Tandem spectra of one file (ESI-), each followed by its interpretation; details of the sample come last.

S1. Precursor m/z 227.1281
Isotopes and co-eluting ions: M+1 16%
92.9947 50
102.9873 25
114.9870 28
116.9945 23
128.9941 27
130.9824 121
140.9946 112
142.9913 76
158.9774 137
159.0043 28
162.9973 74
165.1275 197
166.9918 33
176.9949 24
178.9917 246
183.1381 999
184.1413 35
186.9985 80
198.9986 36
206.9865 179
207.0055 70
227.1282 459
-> Likely formula C12H20O4 ([M-H]-, ion C12H19O4-). RT 6.4 min. CE 40.

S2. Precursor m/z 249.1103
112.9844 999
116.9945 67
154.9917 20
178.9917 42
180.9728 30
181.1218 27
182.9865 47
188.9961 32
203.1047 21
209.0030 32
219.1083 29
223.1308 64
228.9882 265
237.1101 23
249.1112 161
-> Likely formula C12H20O4 ([M+Na-2H]-, ion C12H18NaO4-). This ion alone may not settle the call. RT 6.4 min. CE 40.

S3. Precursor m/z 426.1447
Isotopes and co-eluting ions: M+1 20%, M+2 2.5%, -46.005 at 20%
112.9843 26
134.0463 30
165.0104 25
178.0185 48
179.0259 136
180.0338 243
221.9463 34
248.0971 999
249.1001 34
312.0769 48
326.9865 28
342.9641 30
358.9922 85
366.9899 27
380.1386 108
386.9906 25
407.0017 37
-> Fragment formulas: 380.1386 C16H22N5O4S-, 178.0185 C6H4N5S-. Ion formula C17H24N5O6S-; adduct and structure open. RT 6.4 min. CE 40.

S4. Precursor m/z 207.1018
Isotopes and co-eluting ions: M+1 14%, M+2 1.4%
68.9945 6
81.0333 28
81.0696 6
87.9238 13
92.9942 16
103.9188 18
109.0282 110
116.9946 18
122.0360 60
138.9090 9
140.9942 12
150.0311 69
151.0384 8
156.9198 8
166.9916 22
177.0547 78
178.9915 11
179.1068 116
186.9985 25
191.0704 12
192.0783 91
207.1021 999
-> Peaks explained: 179.1068 C11H15O2-, 177.0547 C10H9O3-, 109.0282 C6H5O2-, 81.0333 C5H5O-. Tentative composition C12H15O3-. RT 6.5 min. CE 40.

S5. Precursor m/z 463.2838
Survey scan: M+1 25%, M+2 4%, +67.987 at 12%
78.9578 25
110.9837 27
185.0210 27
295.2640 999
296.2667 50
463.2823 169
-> Likely formula C23H45O7P ([M-H]-, ion C23H44O7P-). Likely class: Glycerophospholipids. RT 6.5 min. CE 40.

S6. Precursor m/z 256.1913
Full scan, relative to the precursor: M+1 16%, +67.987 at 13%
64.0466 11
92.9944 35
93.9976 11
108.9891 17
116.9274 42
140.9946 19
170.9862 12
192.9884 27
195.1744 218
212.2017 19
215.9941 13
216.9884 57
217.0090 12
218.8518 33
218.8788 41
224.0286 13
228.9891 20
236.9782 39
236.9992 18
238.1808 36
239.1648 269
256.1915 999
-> Fragments: 239.1648 C14H23O3-, 238.1808 C14H24NO2-, 212.2017 C13H26NO-, 195.1744 C13H23O-. Likely formula C14H27NO3 ([M-H]-, ion C14H26NO3-). RT 6.6 min. CE 40.
Possible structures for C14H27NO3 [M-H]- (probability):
  20% 14-amino-14-oxotetradecanoic acid, NC(=O)CCCCCCCCCCCCC(=O)O (in silico)
  80% not listed

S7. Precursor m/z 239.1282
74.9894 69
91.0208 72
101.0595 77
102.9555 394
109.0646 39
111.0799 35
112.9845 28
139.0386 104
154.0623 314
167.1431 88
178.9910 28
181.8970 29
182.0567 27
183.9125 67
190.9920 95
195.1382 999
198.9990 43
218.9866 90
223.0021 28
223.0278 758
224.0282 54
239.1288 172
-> Main product ions: 195.1382 C12H19O2-, 167.1431 C11H19O-, 139.0386 C7H7O3-, 101.0595 C5H9O2-. Likely formula C13H20O4 ([M-H]-, ion C13H19O4-). RT 6.7 min. CE 40.
Possible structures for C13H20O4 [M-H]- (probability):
  19% CC(C)CC(=O)C1=C(O)C(CC(C)C)OC1=O
  81% not listed

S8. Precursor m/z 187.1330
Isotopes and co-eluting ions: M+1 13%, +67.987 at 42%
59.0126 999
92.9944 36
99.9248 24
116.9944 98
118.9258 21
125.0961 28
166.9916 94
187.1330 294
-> Likely formula C10H20O3 ([M-H]-, ion C10H19O3-). RT 6.7 min. CE 40.
Possible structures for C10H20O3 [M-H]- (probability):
  28% 3-Hydroxydecanoic acid, CCCCCCCC(O)CC(=O)O
  72% not listed

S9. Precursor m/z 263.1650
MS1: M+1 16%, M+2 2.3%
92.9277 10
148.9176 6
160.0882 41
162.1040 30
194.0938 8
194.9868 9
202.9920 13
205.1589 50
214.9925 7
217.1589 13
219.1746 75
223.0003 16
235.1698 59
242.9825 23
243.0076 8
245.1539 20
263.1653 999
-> Ion formula C16H23O3-; adduct and structure open. RT 6.8 min. CE 40.

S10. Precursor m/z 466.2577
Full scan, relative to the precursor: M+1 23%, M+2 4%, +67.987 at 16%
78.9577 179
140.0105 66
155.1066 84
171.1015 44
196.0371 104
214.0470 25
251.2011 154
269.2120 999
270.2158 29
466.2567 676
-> Ion formula C21H41NO8P-; adduct and structure open. RT 7.0 min. CE 40.

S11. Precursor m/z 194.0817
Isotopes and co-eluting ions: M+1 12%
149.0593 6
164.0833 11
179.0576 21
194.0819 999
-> Likely formula C10H13NO3 ([M-H]-, ion C10H12NO3-). RT 7.0 min. CE 40.
Possible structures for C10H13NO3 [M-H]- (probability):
  15% 2-tert-butyl-4-nitrophenol, CC(C)(C)c1cc([N+](=O)[O-])ccc1O
  85% not listed

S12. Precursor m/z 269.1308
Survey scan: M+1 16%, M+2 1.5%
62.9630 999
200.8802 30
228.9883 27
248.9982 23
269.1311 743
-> Ion formula C14H22O3P-; adduct and structure open. RT 7.2 min. CE 40.
Possible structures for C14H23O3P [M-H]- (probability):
  9% (2,4-ditert-butylphenyl) dihydrogen phosphite, CC(C)(C)c1ccc(OP(O)O)c(C(C)(C)C)c1
  7% (3,5-ditert-butylphenyl) dihydrogen phosphite, CC(C)(C)c1cc(OP(O)O)cc(C(C)(C)C)c1
  4% (2,6-ditert-butylphenyl) dihydrogen phosphite, CC(C)(C)c1cccc(C(C)(C)C)c1OP(O)O
  80% not listed

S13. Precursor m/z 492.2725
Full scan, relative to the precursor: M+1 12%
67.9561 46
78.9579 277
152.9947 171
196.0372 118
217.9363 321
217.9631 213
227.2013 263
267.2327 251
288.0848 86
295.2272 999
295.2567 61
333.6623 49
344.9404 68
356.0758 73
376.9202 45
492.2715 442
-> Lipid PE 18:1 (C23H44NO8P, [M-H]-); chains and positions are not fixed. RT 7.3 min. CE 40.

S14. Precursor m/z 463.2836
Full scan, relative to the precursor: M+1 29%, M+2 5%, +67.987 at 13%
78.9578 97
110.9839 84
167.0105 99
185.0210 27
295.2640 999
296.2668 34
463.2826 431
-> Likely formula C23H45O7P ([M-H]-, ion C23H44O7P-). Likely class: Glycerophospholipids. RT 7.3 min. CE 40.

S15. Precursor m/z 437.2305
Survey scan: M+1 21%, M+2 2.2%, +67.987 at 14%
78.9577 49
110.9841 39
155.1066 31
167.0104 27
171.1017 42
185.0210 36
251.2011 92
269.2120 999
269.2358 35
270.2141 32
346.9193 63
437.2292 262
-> Fragments: 269.2120 C16H29O3-, 251.2011 C16H27O2-, 171.1017 C9H15O3-, 78.9577 O3P-. Tentative composition C20H38O8P-. RT 7.4 min. CE 40.

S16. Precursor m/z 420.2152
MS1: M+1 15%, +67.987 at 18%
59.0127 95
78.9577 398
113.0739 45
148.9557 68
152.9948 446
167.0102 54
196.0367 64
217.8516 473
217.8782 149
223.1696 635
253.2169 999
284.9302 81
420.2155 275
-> Lipid: LPE 14:2 (C19H36NO7P, [M-H]-). Double-bond position and branching are not determined. RT 7.6 min. CE 40.

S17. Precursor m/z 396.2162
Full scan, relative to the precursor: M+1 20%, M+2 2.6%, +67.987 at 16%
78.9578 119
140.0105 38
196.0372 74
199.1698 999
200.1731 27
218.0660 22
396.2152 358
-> Main product ions: 199.1698 C12H23O2-, 196.0372 C5H11NO5P-, 78.9578 O3P-. Lipid: LPE 12:0 (C17H36NO7P, [M-H]-). RT 7.6 min. CE 40.

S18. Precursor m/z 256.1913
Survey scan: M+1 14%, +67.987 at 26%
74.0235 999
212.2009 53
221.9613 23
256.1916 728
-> N-Lauroylglycine, CCCCCCCCCCCC(=O)NCC(=O)O or a close isomer (C14H27NO3, [M-H]-). Likely class: Carboxylic acids and derivatives. RT 7.7 min. CE 40.
Possible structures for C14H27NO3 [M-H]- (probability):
  94% N-Lauroylglycine, CCCCCCCCCCCC(=O)NCC(=O)O
  6% not listed

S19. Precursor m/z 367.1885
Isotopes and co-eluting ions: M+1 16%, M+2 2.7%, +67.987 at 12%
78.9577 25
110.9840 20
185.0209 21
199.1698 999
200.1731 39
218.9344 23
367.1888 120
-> Likely formula C16H33O7P ([M-H]-, ion C16H32O7P-). RT 7.8 min. CE 40.
Possible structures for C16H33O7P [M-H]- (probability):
  14% CCCCCCCCCCCC(=O)OCC(O)COP(=O)(O)OC (in silico)
  8% (2-methoxy-3-phosphonooxypropyl) dodecanoate, CCCCCCCCCCCC(=O)OCC(COP(=O)(O)O)OC
  5% CCCCCCCCCCCC(=O)OC(CO)COP(=O)(O)OC (in silico)
  73% not listed

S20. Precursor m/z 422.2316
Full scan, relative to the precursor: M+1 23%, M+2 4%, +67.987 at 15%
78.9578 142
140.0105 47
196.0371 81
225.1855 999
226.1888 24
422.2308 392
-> Peaks explained: 225.1855 C14H25O2-, 196.0371 C5H11NO5P-, 140.0105 C2H7NO4P-, 78.9578 O3P-. Level 3: LPE 14:1 | C19H38NO7P | [M-H]-. RT 7.9 min. CE 40.

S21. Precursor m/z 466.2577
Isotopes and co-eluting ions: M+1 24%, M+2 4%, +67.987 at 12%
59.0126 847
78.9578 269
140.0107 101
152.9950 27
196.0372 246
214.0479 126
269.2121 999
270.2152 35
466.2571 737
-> Fragment formulas: 269.2121 C16H29O3-, 78.9578 O3P-, 59.0126 C2H3O2-. Ion formula C21H41NO8P-; adduct and structure open. RT 7.9 min. CE 40.

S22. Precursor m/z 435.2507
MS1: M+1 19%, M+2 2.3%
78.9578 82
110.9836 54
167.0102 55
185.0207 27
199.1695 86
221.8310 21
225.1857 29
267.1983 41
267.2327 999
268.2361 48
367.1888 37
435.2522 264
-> Ion formula C21H40O7P-; adduct and structure open. RT 7.9 min. CE 40.

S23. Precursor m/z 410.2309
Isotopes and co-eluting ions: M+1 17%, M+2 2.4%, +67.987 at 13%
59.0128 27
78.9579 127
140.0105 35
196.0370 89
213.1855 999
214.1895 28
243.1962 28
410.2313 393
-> LPE 13:0, C18H38NO7P, [M-H]-; lysophosphatidylethanolamine by its class-specific fragments. The spectrum gives chain length, not branching or attachment site. RT 8.0 min. CE 40.

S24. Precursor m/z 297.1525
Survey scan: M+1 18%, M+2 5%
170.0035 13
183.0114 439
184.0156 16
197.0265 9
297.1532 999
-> Likely formula C16H26O3S ([M-H]-, ion C16H25O3S-). RT 8.1 min. CE 40.
Possible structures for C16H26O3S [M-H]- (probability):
  19% 4-decan-3-ylbenzenesulfonic acid, CCCCCCCC(CC)c1ccc(S(=O)(=O)O)cc1
  7% 4-decan-2-ylbenzenesulfonic acid, CCCCCCCCC(C)c1ccc(S(=O)(=O)O)cc1
  5% 4-decylbenzenesulfonic acid, CCCCCCCCCCc1ccc(S(=O)(=O)O)cc1
  4% 4-decan-5-ylbenzenesulfonic acid, CCCCCC(CCCC)c1ccc(S(=O)(=O)O)cc1
  4% C10-LAS, CCCCCCC(CCC)c1ccc(S(=O)(=O)O)cc1
  61% not listed

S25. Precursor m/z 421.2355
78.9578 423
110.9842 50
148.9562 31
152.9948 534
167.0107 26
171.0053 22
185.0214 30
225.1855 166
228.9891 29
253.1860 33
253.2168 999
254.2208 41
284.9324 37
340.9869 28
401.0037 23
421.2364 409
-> Likely formula C20H39O7P ([M-H]-, ion C20H38O7P-). RT 8.2 min. CE 40.
Possible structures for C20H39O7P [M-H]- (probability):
  17% CCCCCCC=CCCCCCCCC(=O)OCC(O)COP(=O)(O)OC (in silico)
  4% CCCCCCC=CCCCCCCCC(=O)OC(CO)COP(=O)(O)OC (in silico)
  79% not listed

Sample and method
Species: Edwardsiella tarda
Mass spectrometer: Agilent 6470A
Medium: M9 minimal medium
Strain: ATCC 15947
Treatment: control (no arginine)
Time: 5 h
Material: Bacterial cells
This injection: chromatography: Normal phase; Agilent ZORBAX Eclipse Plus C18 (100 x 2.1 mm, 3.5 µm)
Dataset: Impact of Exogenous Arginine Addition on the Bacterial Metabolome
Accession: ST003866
